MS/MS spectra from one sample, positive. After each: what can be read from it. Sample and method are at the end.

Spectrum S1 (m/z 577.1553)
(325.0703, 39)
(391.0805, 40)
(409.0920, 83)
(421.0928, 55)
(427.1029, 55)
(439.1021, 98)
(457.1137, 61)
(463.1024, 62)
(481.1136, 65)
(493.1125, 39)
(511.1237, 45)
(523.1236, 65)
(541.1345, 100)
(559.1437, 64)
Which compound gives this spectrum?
Ion formula C27H29O14+; adduct and structure open. Estimated probability 1.00. Retention time: 4.5 min.
Assigned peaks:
- 325.0703 C18H13O6+
- 409.0920 C22H17O8+
- 427.1029 C22H19O9+
- 439.1021 C23H19O9+
- 457.1137 C23H21O10+
- 463.1024 C25H19O9+
- 481.1136 C25H21O10+ loss of C2H8O4
- 493.1125 C26H21O10+ loss of CH8O4
- 511.1237 C26H23O11+ loss of CH6O3
- 523.1236 C27H23O11+ loss of 3 H2O
- 541.1345 C27H25O12+ loss of 2 H2O
- 559.1437 C27H27O13+ loss of H2O
Ranked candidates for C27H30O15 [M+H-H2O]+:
- Vicenin 2, O=c1cc(-c2ccc(O)cc2)oc2c(C3OC(CO)C(O)C(O)C3O)c(O)c(C3OC(CO)C(O)C(O)C3O)c(O)c12: 0.20
- O=c1c(-c2ccc(O)cc2)coc2c(C3OC(CO)C(O)C(O)C3O)c(O)c(C3OC(CO)C(O)C(O)C3O)c(O)c12: 0.06
- other: 0.74

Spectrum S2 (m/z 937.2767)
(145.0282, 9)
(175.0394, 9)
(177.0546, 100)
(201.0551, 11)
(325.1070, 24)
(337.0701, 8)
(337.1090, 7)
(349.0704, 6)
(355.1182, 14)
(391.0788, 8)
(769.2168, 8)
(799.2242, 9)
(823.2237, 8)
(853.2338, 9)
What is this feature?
Not annotated. Retention time: 4.5 min.

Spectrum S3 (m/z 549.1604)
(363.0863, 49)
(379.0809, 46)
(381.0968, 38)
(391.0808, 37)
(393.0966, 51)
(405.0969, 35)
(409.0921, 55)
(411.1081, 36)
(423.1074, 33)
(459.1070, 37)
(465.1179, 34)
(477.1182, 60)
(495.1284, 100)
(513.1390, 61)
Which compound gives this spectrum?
Likely formula C26H28O13 ([M+H]+, ion C26H29O13+). Estimated probability 0.98. Retention time: 4.5 min.
Assigned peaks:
- 381.0968 C21H17O7+
- 405.0969 C23H17O7+
- 411.1081 C22H19O8+
- 423.1074 C23H19O8+
- 459.1070 C26H19O8+ loss of H10O5
- 465.1179 C25H21O9+ loss of CH8O4
- 477.1182 C26H21O9+ loss of H8O4
- 495.1284 C26H23O10+ loss of 3 H2O
- 513.1390 C26H25O11+ loss of 2 H2O

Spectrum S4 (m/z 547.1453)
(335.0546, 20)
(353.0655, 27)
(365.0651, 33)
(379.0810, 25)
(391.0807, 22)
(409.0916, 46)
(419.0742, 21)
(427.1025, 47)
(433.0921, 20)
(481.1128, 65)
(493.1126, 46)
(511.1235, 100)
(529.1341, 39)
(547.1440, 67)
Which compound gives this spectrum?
Ion formula C26H27O13+; adduct and structure open. Estimated probability 1.00. Retention time: 4.5 min.
Assigned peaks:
- 335.0546 C19H11O6+
- 353.0655 C19H13O7+
- 365.0651 C20H13O7+
- 379.0810 C21H15O7+
- 409.0916 C22H17O8+
- 427.1025 C22H19O9+
- 433.0921 C24H17O8+
- 481.1128 C25H21O10+ loss of CH6O3
- 493.1126 C26H21O10+ loss of 3 H2O
- 511.1235 C26H23O11+ loss of 2 H2O
- 529.1341 C26H25O12+ loss of H2O
- 547.1440 C26H27O13+ precursor

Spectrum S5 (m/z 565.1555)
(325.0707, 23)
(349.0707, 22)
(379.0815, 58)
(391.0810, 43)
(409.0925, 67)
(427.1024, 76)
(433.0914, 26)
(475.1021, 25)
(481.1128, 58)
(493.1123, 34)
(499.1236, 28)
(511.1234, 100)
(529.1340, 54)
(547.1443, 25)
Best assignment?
Isoschaftoside, C26H28O14, [M+H]+, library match (level 2). SMILES C1(O)C(CO)OC(c2c(O)c(C3OCC(O)C(O)C3O)c(O)c3c(=O)cc(-c4ccc(O)cc4)oc23)C(O)C1O The spectrum does not separate it from Schaftoside (O=c1cc(-c2ccc(O)cc2)oc2c(C3OCC(O)C(O)C3O)c(O)c(C3OC(CO)C(O)C(O)C3O)c(O)c12). Retention time: 4.5 min.
Assigned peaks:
- 325.0707 C18H13O6+
- 427.1024 C22H19O9+
- 433.0914 C24H17O8+
- 475.1021 C26H19O9+ loss of H10O5
- 481.1128 C25H21O10+ loss of CH8O4
- 493.1123 C26H21O10+ loss of H8O4
- 499.1236 C25H23O11+ loss of CH6O3
- 511.1234 C26H23O11+ loss of 3 H2O
- 529.1340 C26H25O12+ loss of 2 H2O

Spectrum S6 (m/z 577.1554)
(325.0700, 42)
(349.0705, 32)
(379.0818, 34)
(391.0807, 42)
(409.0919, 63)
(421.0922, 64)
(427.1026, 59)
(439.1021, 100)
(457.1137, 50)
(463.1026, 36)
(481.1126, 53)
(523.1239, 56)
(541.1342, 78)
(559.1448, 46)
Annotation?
Ion formula C27H29O14+; adduct and structure open. Estimated probability 1.00. Retention time: 4.5 min.
Assigned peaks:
- 325.0700 C18H13O6+
- 349.0705 C20H13O6+
- 379.0818 C21H15O7+
- 409.0919 C22H17O8+
- 427.1026 C22H19O9+
- 439.1021 C23H19O9+
- 457.1137 C23H21O10+
- 463.1026 C25H19O9+
- 481.1126 C25H21O10+ loss of C2H8O4
- 523.1239 C27H23O11+ loss of 3 H2O
- 541.1342 C27H25O12+ loss of 2 H2O
- 559.1448 C27H27O13+ loss of H2O
Ranked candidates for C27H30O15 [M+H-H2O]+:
- Vicenin 2, O=c1cc(-c2ccc(O)cc2)oc2c(C3OC(CO)C(O)C(O)C3O)c(O)c(C3OC(CO)C(O)C(O)C3O)c(O)c12: 0.20
- O=c1c(-c2ccc(O)cc2)coc2c(C3OC(CO)C(O)C(O)C3O)c(O)c(C3OC(CO)C(O)C(O)C3O)c(O)c12: 0.06
- other: 0.74

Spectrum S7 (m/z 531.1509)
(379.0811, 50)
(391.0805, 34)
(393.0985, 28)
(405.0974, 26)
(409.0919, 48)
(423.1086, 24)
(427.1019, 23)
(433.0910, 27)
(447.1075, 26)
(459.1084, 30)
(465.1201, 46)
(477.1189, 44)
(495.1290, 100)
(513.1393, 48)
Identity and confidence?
Likely formula C26H26O12 ([M+H]+, ion C26H27O12+). Estimated probability 0.94. Retention time: 4.5 min.
Assigned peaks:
- 379.0811 C21H15O7+
- 393.0985 C22H17O7+
- 405.0974 C23H17O7+
- 409.0919 C22H17O8+
- 423.1086 C23H19O8+
- 427.1019 C22H19O9+
- 433.0910 C24H17O8+ loss of C2H10O4
- 447.1075 C25H19O8+ loss of CH8O4
- 459.1084 C26H19O8+ loss of H8O4
- 477.1189 C26H21O9+ loss of 3 H2O
- 495.1290 C26H23O10+ loss of 2 H2O
- 513.1393 C26H25O11+ loss of H2O

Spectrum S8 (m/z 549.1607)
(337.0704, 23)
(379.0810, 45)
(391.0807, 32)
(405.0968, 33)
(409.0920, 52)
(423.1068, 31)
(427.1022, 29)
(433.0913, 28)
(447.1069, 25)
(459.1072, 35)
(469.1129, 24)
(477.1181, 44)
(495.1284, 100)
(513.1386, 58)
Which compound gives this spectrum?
Likely formula C26H28O13 ([M+H]+, ion C26H29O13+). Class: Flavonoids. Estimated probability 1.00. Retention time: 4.5 min.
Assigned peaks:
- 337.0704 C19H13O6+
- 405.0968 C23H17O7+
- 423.1068 C23H19O8+
- 427.1022 C22H19O9+
- 433.0913 C24H17O8+
- 447.1069 C25H19O8+
- 459.1072 C26H19O8+ loss of H10O5
- 469.1129 C24H21O10+ loss of C2H8O3
- 477.1181 C26H21O9+ loss of H8O4
- 495.1284 C26H23O10+ loss of 3 H2O
- 513.1386 C26H25O11+ loss of 2 H2O

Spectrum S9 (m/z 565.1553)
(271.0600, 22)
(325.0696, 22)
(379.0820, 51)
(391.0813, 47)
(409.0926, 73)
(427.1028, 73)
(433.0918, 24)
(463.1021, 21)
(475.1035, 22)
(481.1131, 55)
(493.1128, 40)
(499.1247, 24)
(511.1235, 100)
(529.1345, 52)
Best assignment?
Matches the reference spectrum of Isoschaftoside. Formula C26H28O14, ion [M+H]+, structure O=c1cc(-c2ccc(O)cc2)oc2c(C3OC(CO)C(O)C(O)C3O)c(O)c(C3OCC(O)C(O)C3O)c(O)c12. The spectrum does not separate it from Schaftoside (O=c1cc(-c2ccc(O)cc2)oc2c(C3OCC(O)C(O)C3O)c(O)c(C3OC(CO)C(O)C(O)C3O)c(O)c12). Retention time: 4.5 min.
Assigned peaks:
- 271.0600 C15H11O5+
- 427.1028 C22H19O9+
- 433.0918 C24H17O8+
- 463.1021 C25H19O9+
- 475.1035 C26H19O9+ loss of H10O5
- 481.1131 C25H21O10+ loss of CH8O4
- 493.1128 C26H21O10+ loss of H8O4
- 499.1247 C25H23O11+ loss of CH6O3
- 511.1235 C26H23O11+ loss of 3 H2O
- 529.1345 C26H25O12+ loss of 2 H2O

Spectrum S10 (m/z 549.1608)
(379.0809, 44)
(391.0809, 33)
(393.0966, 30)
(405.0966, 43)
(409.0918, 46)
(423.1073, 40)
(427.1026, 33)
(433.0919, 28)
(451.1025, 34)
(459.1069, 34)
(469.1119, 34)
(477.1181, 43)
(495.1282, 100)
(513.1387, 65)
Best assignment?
Likely formula C26H28O13 ([M+H]+, ion C26H29O13+). Estimated probability 0.99. Retention time: 4.5 min.
Assigned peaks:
- 405.0966 C23H17O7+
- 423.1073 C23H19O8+
- 427.1026 C22H19O9+
- 433.0919 C24H17O8+
- 451.1025 C24H19O9+ loss of C2H10O4
- 459.1069 C26H19O8+ loss of H10O5
- 477.1181 C26H21O9+ loss of H8O4
- 495.1282 C26H23O10+ loss of 3 H2O
- 513.1387 C26H25O11+ loss of 2 H2O

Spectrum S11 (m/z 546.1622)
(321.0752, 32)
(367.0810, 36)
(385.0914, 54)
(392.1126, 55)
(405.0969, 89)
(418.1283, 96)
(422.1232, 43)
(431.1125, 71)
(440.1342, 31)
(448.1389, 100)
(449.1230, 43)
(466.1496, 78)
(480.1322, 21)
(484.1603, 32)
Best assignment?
Unknown. Retention time: 4.5 min.

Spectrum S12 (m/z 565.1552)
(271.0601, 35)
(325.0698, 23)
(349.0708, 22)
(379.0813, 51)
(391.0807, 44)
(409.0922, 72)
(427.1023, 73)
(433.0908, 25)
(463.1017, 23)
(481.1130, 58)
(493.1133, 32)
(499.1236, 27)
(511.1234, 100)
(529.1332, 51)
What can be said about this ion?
[M+H]+, C26H28O14, OC1C(O)C(CO)OC(c2c(O)c(C3OCC(O)C(O)C3O)c(O)c3c(=O)cc(-c4ccc(O)cc4)oc23)C1O, Isoschaftoside [level 2] Ambiguous: Schaftoside (O=c1cc(-c2ccc(O)cc2)oc2c(C3OCC(O)C(O)C3O)c(O)c(C3OC(CO)C(O)C(O)C3O)c(O)c12) fits too. Retention time: 4.6 min.
Assigned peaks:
- 271.0601 C15H11O5+
- 427.1023 C22H19O9+
- 463.1017 C25H19O9+
- 481.1130 C25H21O10+ loss of CH8O4
- 493.1133 C26H21O10+ loss of H8O4
- 499.1236 C25H23O11+ loss of CH6O3
- 511.1234 C26H23O11+ loss of 3 H2O
- 529.1332 C26H25O12+ loss of 2 H2O

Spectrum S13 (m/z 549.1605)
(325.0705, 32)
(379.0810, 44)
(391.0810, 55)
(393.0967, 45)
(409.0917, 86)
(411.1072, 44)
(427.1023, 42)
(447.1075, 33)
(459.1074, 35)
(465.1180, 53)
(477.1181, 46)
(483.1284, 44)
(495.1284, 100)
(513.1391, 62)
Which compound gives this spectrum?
Likely formula C26H28O13 ([M+H]+, ion C26H29O13+). Class: Flavonoids. Estimated probability 1.00. Retention time: 4.6 min.
Assigned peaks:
- 325.0705 C18H13O6+
- 411.1072 C22H19O8+
- 427.1023 C22H19O9+
- 447.1075 C25H19O8+
- 459.1074 C26H19O8+ loss of H10O5
- 465.1180 C25H21O9+ loss of CH8O4
- 477.1181 C26H21O9+ loss of H8O4
- 483.1284 C25H23O10+ loss of CH6O3
- 495.1284 C26H23O10+ loss of 3 H2O
- 513.1391 C26H25O11+ loss of 2 H2O

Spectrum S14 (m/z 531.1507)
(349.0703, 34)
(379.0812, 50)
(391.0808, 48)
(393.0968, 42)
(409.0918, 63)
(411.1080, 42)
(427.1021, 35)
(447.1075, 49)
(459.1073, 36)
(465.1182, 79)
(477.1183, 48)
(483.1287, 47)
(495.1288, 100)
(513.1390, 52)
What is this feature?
Likely formula C26H26O12 ([M+H]+, ion C26H27O12+). Class: Flavonoids. Estimated probability 0.94. Retention time: 4.6 min.
Assigned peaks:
- 349.0703 C20H13O6+
- 379.0812 C21H15O7+
- 393.0968 C22H17O7+
- 409.0918 C22H17O8+
- 411.1080 C22H19O8+
- 427.1021 C22H19O9+
- 447.1075 C25H19O8+ loss of CH8O4
- 459.1073 C26H19O8+ loss of H8O4
- 465.1182 C25H21O9+ loss of CH6O3
- 477.1183 C26H21O9+ loss of 3 H2O
- 483.1287 C25H23O10+ loss of CH4O2
- 495.1288 C26H23O10+ loss of 2 H2O
- 513.1390 C26H25O11+ loss of H2O

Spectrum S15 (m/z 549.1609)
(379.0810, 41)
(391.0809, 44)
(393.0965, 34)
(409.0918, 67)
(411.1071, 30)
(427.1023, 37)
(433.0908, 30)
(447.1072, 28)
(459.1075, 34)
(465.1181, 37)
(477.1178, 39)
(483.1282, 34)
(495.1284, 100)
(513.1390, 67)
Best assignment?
Likely formula C26H28O13 ([M+H]+, ion C26H29O13+). Estimated probability 1.00. Retention time: 4.6 min.
Assigned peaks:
- 411.1071 C22H19O8+
- 427.1023 C22H19O9+
- 447.1072 C25H19O8+
- 459.1075 C26H19O8+ loss of H10O5
- 465.1181 C25H21O9+ loss of CH8O4
- 477.1178 C26H21O9+ loss of H8O4
- 483.1282 C25H23O10+ loss of CH6O3
- 495.1284 C26H23O10+ loss of 3 H2O
- 513.1390 C26H25O11+ loss of 2 H2O

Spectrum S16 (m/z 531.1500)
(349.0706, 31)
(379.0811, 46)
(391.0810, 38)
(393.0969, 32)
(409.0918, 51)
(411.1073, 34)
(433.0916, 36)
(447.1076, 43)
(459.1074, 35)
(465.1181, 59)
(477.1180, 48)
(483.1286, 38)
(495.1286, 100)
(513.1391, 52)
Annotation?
Ion formula C26H27O12+; adduct and structure open. Estimated probability 0.97. Retention time: 4.6 min.
Assigned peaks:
- 349.0706 C20H13O6+
- 379.0811 C21H15O7+
- 393.0969 C22H17O7+
- 409.0918 C22H17O8+
- 411.1073 C22H19O8+
- 433.0916 C24H17O8+ loss of C2H10O4
- 447.1076 C25H19O8+ loss of CH8O4
- 459.1074 C26H19O8+ loss of H8O4
- 465.1181 C25H21O9+ loss of CH6O3
- 477.1180 C26H21O9+ loss of 3 H2O
- 483.1286 C25H23O10+ loss of CH4O2
- 495.1286 C26H23O10+ loss of 2 H2O
- 513.1391 C26H25O11+ loss of H2O

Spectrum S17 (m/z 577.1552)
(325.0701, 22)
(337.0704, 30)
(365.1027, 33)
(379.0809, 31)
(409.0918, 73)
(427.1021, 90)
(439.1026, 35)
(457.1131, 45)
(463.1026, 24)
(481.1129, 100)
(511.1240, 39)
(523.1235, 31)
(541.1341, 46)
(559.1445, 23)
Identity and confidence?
Ion formula C27H29O14+; adduct and structure open. Estimated probability 1.00. Retention time: 4.6 min.
Assigned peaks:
- 325.0701 C18H13O6+
- 337.0704 C19H13O6+
- 365.1027 C21H17O6+
- 379.0809 C21H15O7+
- 409.0918 C22H17O8+
- 427.1021 C22H19O9+
- 439.1026 C23H19O9+
- 457.1131 C23H21O10+
- 463.1026 C25H19O9+
- 481.1129 C25H21O10+ loss of C2H8O4
- 511.1240 C26H23O11+ loss of CH6O3
- 523.1235 C27H23O11+ loss of 3 H2O
- 541.1341 C27H25O12+ loss of 2 H2O
- 559.1445 C27H27O13+ loss of H2O
Ranked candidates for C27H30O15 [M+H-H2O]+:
- Vicenin 2, O=c1cc(-c2ccc(O)cc2)oc2c(C3OC(CO)C(O)C(O)C3O)c(O)c(C3OC(CO)C(O)C(O)C3O)c(O)c12: 0.20
- O=c1c(-c2ccc(O)cc2)coc2c(C3OC(CO)C(O)C(O)C3O)c(O)c(C3OC(CO)C(O)C(O)C3O)c(O)c12: 0.06
- other: 0.74

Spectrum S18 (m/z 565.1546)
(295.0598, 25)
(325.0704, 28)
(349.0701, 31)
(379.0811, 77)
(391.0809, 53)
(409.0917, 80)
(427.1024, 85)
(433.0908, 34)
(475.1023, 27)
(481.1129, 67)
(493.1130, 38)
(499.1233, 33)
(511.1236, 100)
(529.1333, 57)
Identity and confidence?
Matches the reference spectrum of Isoschaftoside. Formula C26H28O14, ion [M+H]+, structure O=c1cc(-c2ccc(O)cc2)oc2c(C3OC(CO)C(O)C(O)C3O)c(O)c(C3OCC(O)C(O)C3O)c(O)c12. The isomer Schaftoside (O=c1cc(-c2ccc(O)cc2)oc2c(C3OCC(O)C(O)C3O)c(O)c(C3OC(CO)C(O)C(O)C3O)c(O)c12) fits about as well. Retention time: 4.6 min.
Assigned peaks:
- 295.0598 C17H11O5+
- 325.0704 C18H13O6+
- 427.1024 C22H19O9+
- 475.1023 C26H19O9+ loss of H10O5
- 481.1129 C25H21O10+ loss of CH8O4
- 493.1130 C26H21O10+ loss of H8O4
- 499.1233 C25H23O11+ loss of CH6O3
- 511.1236 C26H23O11+ loss of 3 H2O
- 529.1333 C26H25O12+ loss of 2 H2O

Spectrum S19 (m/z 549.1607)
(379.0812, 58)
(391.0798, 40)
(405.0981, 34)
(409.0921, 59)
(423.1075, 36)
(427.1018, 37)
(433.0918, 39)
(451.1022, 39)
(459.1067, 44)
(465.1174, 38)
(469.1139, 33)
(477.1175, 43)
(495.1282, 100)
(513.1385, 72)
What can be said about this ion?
Likely formula C26H28O13 ([M+H]+, ion C26H29O13+). Estimated probability 0.99. Retention time: 4.6 min.
Assigned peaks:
- 405.0981 C23H17O7+
- 423.1075 C23H19O8+
- 427.1018 C22H19O9+
- 433.0918 C24H17O8+
- 451.1022 C24H19O9+ loss of C2H10O4
- 459.1067 C26H19O8+ loss of H10O5
- 465.1174 C25H21O9+ loss of CH8O4
- 469.1139 C24H21O10+ loss of C2H8O3
- 477.1175 C26H21O9+ loss of H8O4
- 495.1282 C26H23O10+ loss of 3 H2O
- 513.1385 C26H25O11+ loss of 2 H2O

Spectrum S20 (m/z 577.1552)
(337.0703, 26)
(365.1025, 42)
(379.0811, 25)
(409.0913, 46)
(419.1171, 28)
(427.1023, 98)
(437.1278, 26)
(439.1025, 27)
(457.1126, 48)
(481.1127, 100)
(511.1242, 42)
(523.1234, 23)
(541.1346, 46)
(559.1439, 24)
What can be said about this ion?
Likely formula C27H28O14 ([M+H]+, ion C27H29O14+). Estimated probability 0.98. Retention time: 4.6 min.
Assigned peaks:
- 337.0703 C19H13O6+
- 365.1025 C21H17O6+
- 379.0811 C21H15O7+
- 409.0913 C22H17O8+
- 427.1023 C22H19O9+
- 439.1025 C23H19O9+
- 457.1126 C23H21O10+
- 481.1127 C25H21O10+ loss of C2H8O4
- 511.1242 C26H23O11+ loss of CH6O3
- 523.1234 C27H23O11+ loss of 3 H2O
- 541.1346 C27H25O12+ loss of 2 H2O
- 559.1439 C27H27O13+ loss of H2O

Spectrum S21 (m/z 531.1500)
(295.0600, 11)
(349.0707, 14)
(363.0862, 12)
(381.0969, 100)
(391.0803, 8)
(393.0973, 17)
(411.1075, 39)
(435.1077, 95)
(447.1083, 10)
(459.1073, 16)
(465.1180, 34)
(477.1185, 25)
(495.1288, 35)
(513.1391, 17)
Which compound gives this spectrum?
Ion formula probably C26H27O12+. Estimated probability 0.82. Retention time: 4.6 min.
Assigned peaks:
- 295.0600 C17H11O5+
- 349.0707 C20H13O6+
- 363.0862 C21H15O6+
- 381.0969 C21H17O7+
- 393.0973 C22H17O7+
- 411.1075 C22H19O8+
- 435.1077 C24H19O8+ loss of C2H8O4
- 447.1083 C25H19O8+ loss of CH8O4
- 459.1073 C26H19O8+ loss of H8O4
- 465.1180 C25H21O9+ loss of CH6O3
- 477.1185 C26H21O9+ loss of 3 H2O
- 495.1288 C26H23O10+ loss of 2 H2O
- 513.1391 C26H25O11+ loss of H2O

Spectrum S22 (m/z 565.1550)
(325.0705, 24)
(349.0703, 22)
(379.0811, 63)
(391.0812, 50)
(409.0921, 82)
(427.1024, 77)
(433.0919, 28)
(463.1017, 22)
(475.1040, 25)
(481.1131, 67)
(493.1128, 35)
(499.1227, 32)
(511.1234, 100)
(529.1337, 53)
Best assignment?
Isoschaftoside, C26H28O14, [M+H]+, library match (level 2). SMILES O=c1cc(-c2ccc(O)cc2)oc2c(C3OC(CO)C(O)C(O)C3O)c(O)c(C3OCC(O)C(O)C3O)c(O)c12 Ambiguous: Schaftoside (O=c1cc(-c2ccc(O)cc2)oc2c(C3OCC(O)C(O)C3O)c(O)c(C3OC(CO)C(O)C(O)C3O)c(O)c12) fits too. Retention time: 4.6 min.
Assigned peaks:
- 325.0705 C18H13O6+
- 427.1024 C22H19O9+
- 433.0919 C24H17O8+
- 463.1017 C25H19O9+
- 475.1040 C26H19O9+ loss of H10O5
- 481.1131 C25H21O10+ loss of CH8O4
- 493.1128 C26H21O10+ loss of H8O4
- 499.1227 C25H23O11+ loss of CH6O3
- 511.1234 C26H23O11+ loss of 3 H2O
- 529.1337 C26H25O12+ loss of 2 H2O

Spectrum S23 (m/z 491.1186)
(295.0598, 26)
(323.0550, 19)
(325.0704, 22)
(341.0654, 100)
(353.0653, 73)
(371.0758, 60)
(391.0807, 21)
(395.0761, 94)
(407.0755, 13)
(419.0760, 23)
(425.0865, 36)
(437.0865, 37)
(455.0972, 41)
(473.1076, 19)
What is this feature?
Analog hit: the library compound | O=C1c2c(O)cc(O)cc2OC(c2ccc(O)c(OC3OC(CO)C(O)C(O)C3O)c2)C1O | [M+H-H2O]+ | delta +42.0106 | +C2H2O. Ion formula C23H23O12+. The link is tentative. Retention time: 4.6 min.
Assigned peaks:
- 295.0598 C17H11O5+
- 325.0704 C18H13O6+
- 341.0654 C18H13O7+
- 353.0653 C19H13O7+
- 371.0758 C19H15O8+
- 391.0807 C22H15O7+
- 395.0761 C21H15O8+ loss of C2H8O4
- 407.0755 C22H15O8+ loss of CH8O4
- 419.0760 C23H15O8+ loss of H8O4
- 425.0865 C22H17O9+ loss of CH6O3
- 437.0865 C23H17O9+ loss of 3 H2O
- 455.0972 C23H19O10+ loss of 2 H2O
- 473.1076 C23H21O11+ loss of H2O

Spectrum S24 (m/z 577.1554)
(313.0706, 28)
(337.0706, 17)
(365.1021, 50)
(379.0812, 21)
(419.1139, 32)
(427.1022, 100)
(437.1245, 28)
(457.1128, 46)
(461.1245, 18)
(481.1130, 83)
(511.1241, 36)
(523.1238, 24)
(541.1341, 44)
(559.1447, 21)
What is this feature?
Likely formula C27H28O14 ([M+H]+, ion C27H29O14+). Estimated probability 0.98. Retention time: 4.6 min.
Assigned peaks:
- 313.0706 C17H13O6+
- 337.0706 C19H13O6+
- 365.1021 C21H17O6+
- 379.0812 C21H15O7+
- 419.1139 C24H19O7+
- 427.1022 C22H19O9+
- 437.1245 C24H21O8+
- 457.1128 C23H21O10+
- 461.1245 C26H21O8+
- 481.1130 C25H21O10+ loss of C2H8O4
- 511.1241 C26H23O11+ loss of CH6O3
- 523.1238 C27H23O11+ loss of 3 H2O
- 541.1341 C27H25O12+ loss of 2 H2O
- 559.1447 C27H27O13+ loss of H2O

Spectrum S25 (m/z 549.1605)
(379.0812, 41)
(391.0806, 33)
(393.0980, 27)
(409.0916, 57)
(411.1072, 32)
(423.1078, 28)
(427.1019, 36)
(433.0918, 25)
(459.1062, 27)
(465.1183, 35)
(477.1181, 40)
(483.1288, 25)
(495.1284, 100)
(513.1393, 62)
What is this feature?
Likely formula C26H28O13 ([M+H]+, ion C26H29O13+). Estimated probability 1.00. Retention time: 4.6 min.
Assigned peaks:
- 411.1072 C22H19O8+
- 423.1078 C23H19O8+
- 427.1019 C22H19O9+
- 433.0918 C24H17O8+
- 465.1183 C25H21O9+ loss of CH8O4
- 477.1181 C26H21O9+ loss of H8O4
- 483.1288 C25H23O10+ loss of CH6O3
- 495.1284 C26H23O10+ loss of 3 H2O
- 513.1393 C26H25O11+ loss of 2 H2O

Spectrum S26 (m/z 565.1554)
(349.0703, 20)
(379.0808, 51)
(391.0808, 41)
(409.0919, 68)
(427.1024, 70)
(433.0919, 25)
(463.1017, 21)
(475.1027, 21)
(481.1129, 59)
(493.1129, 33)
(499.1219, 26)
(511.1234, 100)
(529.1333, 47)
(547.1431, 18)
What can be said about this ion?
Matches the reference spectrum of Isoschaftoside. Formula C26H28O14, ion [M+H]+, structure O=c1cc(-c2ccc(O)cc2)oc2c(C3OC(CO)C(O)C(O)C3O)c(O)c(C3OCC(O)C(O)C3O)c(O)c12. Could also be Schaftoside (O=c1cc(-c2ccc(O)cc2)oc2c(C3OCC(O)C(O)C3O)c(O)c(C3OC(CO)C(O)C(O)C3O)c(O)c12). Retention time: 4.6 min.
Assigned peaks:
- 427.1024 C22H19O9+
- 433.0919 C24H17O8+
- 463.1017 C25H19O9+
- 475.1027 C26H19O9+ loss of H10O5
- 481.1129 C25H21O10+ loss of CH8O4
- 493.1129 C26H21O10+ loss of H8O4
- 511.1234 C26H23O11+ loss of 3 H2O
- 529.1333 C26H25O12+ loss of 2 H2O

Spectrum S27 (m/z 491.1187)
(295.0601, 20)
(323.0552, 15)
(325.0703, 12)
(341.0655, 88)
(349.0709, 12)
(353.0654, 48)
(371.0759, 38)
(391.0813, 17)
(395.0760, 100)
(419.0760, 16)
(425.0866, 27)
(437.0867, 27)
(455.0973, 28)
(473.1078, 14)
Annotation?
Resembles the [M+H-H2O]+ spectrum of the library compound (O=C1c2c(O)cc(O)cc2OC(c2ccc(O)c(OC3OC(CO)C(O)C(O)C3O)c2)C1O, m/z 449.1078); the precursor differs by +C2H2O. Ion formula C23H23O12+. The formula is firmer than the structure. Retention time: 4.6 min.
Assigned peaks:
- 295.0601 C17H11O5+
- 325.0703 C18H13O6+
- 341.0655 C18H13O7+
- 349.0709 C20H13O6+
- 353.0654 C19H13O7+
- 371.0759 C19H15O8+
- 391.0813 C22H15O7+
- 395.0760 C21H15O8+ loss of C2H8O4
- 419.0760 C23H15O8+ loss of H8O4
- 425.0866 C22H17O9+ loss of CH6O3
- 437.0867 C23H17O9+ loss of 3 H2O
- 455.0973 C23H19O10+ loss of 2 H2O
- 473.1078 C23H21O11+ loss of H2O

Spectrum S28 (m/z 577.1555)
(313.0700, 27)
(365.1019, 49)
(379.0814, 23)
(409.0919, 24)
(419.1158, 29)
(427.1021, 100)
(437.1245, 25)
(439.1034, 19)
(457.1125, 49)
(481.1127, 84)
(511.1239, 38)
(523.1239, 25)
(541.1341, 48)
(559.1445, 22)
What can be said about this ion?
Likely formula C27H28O14 ([M+H]+, ion C27H29O14+). Estimated probability 0.98. Retention time: 4.6 min.
Assigned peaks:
- 365.1019 C21H17O6+
- 379.0814 C21H15O7+
- 409.0919 C22H17O8+
- 427.1021 C22H19O9+
- 437.1245 C24H21O8+
- 439.1034 C23H19O9+
- 457.1125 C23H21O10+
- 481.1127 C25H21O10+ loss of C2H8O4
- 511.1239 C26H23O11+ loss of CH6O3
- 523.1239 C27H23O11+ loss of 3 H2O
- 541.1341 C27H25O12+ loss of 2 H2O
- 559.1445 C27H27O13+ loss of H2O

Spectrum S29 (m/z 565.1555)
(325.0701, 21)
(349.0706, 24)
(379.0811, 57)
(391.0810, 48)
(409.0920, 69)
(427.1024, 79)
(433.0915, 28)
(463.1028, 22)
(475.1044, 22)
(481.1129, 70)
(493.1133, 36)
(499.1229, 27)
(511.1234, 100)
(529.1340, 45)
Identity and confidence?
C26H28O14, seen as [M+H]+. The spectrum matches Isoschaftoside, O=c1cc(-c2ccc(O)cc2)oc2c(C3OC(CO)C(O)C(O)C3O)c(O)c(C3OCC(O)C(O)C3O)c(O)c12 (MSI level 2). Alternative with the same formula: Schaftoside (O=c1cc(-c2ccc(O)cc2)oc2c(C3OCC(O)C(O)C3O)c(O)c(C3OC(CO)C(O)C(O)C3O)c(O)c12). Retention time: 4.7 min.
Assigned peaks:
- 325.0701 C18H13O6+
- 427.1024 C22H19O9+
- 433.0915 C24H17O8+
- 463.1028 C25H19O9+
- 481.1129 C25H21O10+ loss of CH8O4
- 493.1133 C26H21O10+ loss of H8O4
- 499.1229 C25H23O11+ loss of CH6O3
- 511.1234 C26H23O11+ loss of 3 H2O
- 529.1340 C26H25O12+ loss of 2 H2O

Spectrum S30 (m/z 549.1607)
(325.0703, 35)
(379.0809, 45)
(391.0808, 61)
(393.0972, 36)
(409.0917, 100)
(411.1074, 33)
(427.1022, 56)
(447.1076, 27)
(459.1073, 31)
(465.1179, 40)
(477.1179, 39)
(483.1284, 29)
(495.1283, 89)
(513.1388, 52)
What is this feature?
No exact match. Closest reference: Isoschaftoside, O=c1cc(-c2ccc(O)cc2)oc2c(C3OC(CO)C(O)C(O)C3O)c(O)c(C3OCC(O)C(O)C3O)c(O)c12 ([M+H]+ 565.1552), shifted by -15.9949 (-O). That gives C26H28O13 ([M+H]+). The formula is firmer than the structure. Retention time: 4.7 min.
Assigned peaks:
- 325.0703 C18H13O6+
- 411.1074 C22H19O8+
- 427.1022 C22H19O9+
- 447.1076 C25H19O8+
- 459.1073 C26H19O8+ loss of H10O5
- 465.1179 C25H21O9+ loss of CH8O4
- 477.1179 C26H21O9+ loss of H8O4
- 483.1284 C25H23O10+ loss of CH6O3
- 495.1283 C26H23O10+ loss of 3 H2O
- 513.1388 C26H25O11+ loss of 2 H2O

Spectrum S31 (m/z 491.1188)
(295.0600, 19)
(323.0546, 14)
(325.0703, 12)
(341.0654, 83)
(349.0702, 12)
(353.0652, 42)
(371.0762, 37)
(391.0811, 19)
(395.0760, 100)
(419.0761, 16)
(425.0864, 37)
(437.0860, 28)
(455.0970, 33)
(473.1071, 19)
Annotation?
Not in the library, but it fragments like Swertiajaponin (COc1cc2oc(-c3ccc(O)c(O)c3)cc(=O)c2c(O)c1C1OC(CO)C(O)C(O)C1O) offset by +27.9949 = +CO. Formula C23H22O12, [M+H]+. The scaffold is a hypothesis. Retention time: 4.7 min.
Assigned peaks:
- 323.0546 C18H11O6+
- 325.0703 C18H13O6+
- 341.0654 C18H13O7+
- 353.0652 C19H13O7+
- 371.0762 C19H15O8+
- 391.0811 C22H15O7+
- 395.0760 C21H15O8+ loss of C2H8O4
- 419.0761 C23H15O8+ loss of H8O4
- 425.0864 C22H17O9+ loss of CH6O3
- 437.0860 C23H17O9+ loss of 3 H2O
- 455.0970 C23H19O10+ loss of 2 H2O
- 473.1071 C23H21O11+ loss of H2O

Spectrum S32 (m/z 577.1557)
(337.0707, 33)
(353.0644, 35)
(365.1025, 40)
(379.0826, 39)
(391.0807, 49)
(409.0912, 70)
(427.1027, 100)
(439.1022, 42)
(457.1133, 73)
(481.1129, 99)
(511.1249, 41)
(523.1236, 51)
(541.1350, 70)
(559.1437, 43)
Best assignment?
Ion formula C27H29O14+; adduct and structure open. Estimated probability 1.00. Retention time: 4.7 min.
Assigned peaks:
- 337.0707 C19H13O6+
- 365.1025 C21H17O6+
- 379.0826 C21H15O7+
- 409.0912 C22H17O8+
- 427.1027 C22H19O9+
- 439.1022 C23H19O9+
- 457.1133 C23H21O10+
- 481.1129 C25H21O10+ loss of C2H8O4
- 511.1249 C26H23O11+ loss of CH6O3
- 523.1236 C27H23O11+ loss of 3 H2O
- 541.1350 C27H25O12+ loss of 2 H2O
- 559.1437 C27H27O13+ loss of H2O
Ranked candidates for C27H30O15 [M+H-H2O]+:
- Vicenin 2, O=c1cc(-c2ccc(O)cc2)oc2c(C3OC(CO)C(O)C(O)C3O)c(O)c(C3OC(CO)C(O)C(O)C3O)c(O)c12: 0.20
- O=c1c(-c2ccc(O)cc2)coc2c(C3OC(CO)C(O)C(O)C3O)c(O)c(C3OC(CO)C(O)C(O)C3O)c(O)c12: 0.06
- other: 0.74

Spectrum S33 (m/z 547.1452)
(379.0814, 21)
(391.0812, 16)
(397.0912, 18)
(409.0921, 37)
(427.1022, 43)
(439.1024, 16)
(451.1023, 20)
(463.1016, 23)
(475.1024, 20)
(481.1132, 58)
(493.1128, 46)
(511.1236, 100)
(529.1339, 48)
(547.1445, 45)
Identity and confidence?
Ion formula C26H27O13+; adduct and structure open. Estimated probability 1.00. Retention time: 4.7 min.
Assigned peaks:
- 379.0814 C21H15O7+
- 397.0912 C21H17O8+
- 409.0921 C22H17O8+
- 427.1022 C22H19O9+
- 439.1024 C23H19O9+
- 451.1023 C24H19O9+ loss of C2H8O4
- 463.1016 C25H19O9+ loss of CH8O4
- 475.1024 C26H19O9+ loss of H8O4
- 481.1132 C25H21O10+ loss of CH6O3
- 493.1128 C26H21O10+ loss of 3 H2O
- 511.1236 C26H23O11+ loss of 2 H2O
- 529.1339 C26H25O12+ loss of H2O
- 547.1445 C26H27O13+ precursor

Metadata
Sample origin: Erythrina herbacea
MS platform: Orbitrap Fusion
Study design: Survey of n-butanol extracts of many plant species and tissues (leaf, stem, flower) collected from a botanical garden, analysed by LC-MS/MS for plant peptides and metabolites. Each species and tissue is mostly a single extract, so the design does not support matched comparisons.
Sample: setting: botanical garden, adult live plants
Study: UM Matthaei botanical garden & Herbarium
Tags: Plant peptides
Accession: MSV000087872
